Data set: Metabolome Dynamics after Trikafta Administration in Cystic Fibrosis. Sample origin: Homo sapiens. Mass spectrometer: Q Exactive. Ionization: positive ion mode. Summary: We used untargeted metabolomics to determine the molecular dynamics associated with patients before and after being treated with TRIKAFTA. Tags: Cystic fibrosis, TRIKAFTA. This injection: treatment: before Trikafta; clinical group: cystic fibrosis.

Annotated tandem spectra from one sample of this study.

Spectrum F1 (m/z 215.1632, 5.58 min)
55.0541		19 C4H7+ loss of C8H16O3
67.0538		36 C5H7+ loss of C7H16O3
69.0695		18 C5H9+ loss of C7H14O3
79.0536		7 C6H7+ loss of C6H16O3
81.0693		49 C6H9+ loss of C6H14O3
82.0726		8
83.0850		16 C6H11+ loss of C6H12O3
85.0643		13 C5H9O+ loss of C7H14O2
93.0691		6 C7H9+ loss of C5H14O3
95.0849		100 C7H11+ loss of C5H12O3
96.0881		25
97.0640		7 C6H9O+ loss of C6H14O2
109.1004		20 C8H13+ loss of C4H10O3
133.1001		7 C10H13+ loss of C2H10O3
161.1315		19 C12H17+ loss of 3 H2O
162.1344		13
179.1415		13 C12H19O+ loss of 2 H2O
180.1449		8
Identity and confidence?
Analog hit: 10-Hydroxydecanoic acid | O=C(O)CCCCCCCCCO | [M+H]+ | delta +26.0157 | +C2H2. (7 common, 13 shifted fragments) That gives C12H22O3 ([M+H]+). The formula is firmer than the structure.

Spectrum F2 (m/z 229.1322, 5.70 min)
57.0400		4
70.0647		5 C4H8N+ loss of C10H9NO
81.0444		4 C4H5N2+ loss of C10H12O
93.1038		4
116.0699		4
159.0906		11 C10H11N2+ loss of C4H6O
161.0449		3
162.9473		4
181.0424		4
214.1080		21 C13H14N2O+•
229.1319		100 C14H17N2O+ precursor
Best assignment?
Ion formula C14H17N2O+; adduct and structure open. (p = 0.99).
Ranked candidates for C14H16N2O [M+H]+: 7-methoxy-1,2,3,4-tetrahydroacridin-9-amine, COc1ccc2nc3c(c(N)c2c1)CCCC3: 0.19; something else: 0.81

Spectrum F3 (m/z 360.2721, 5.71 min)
60.0806		11 C3H10N+
85.0278		100 C4H5O2+
91.0601		7
145.0479		4
174.9900		3
360.2711		61 C19H38NO5+ precursor
Identity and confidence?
acylcarnitine; CAR 12:0;O; C19H37NO5; [M+H]+.
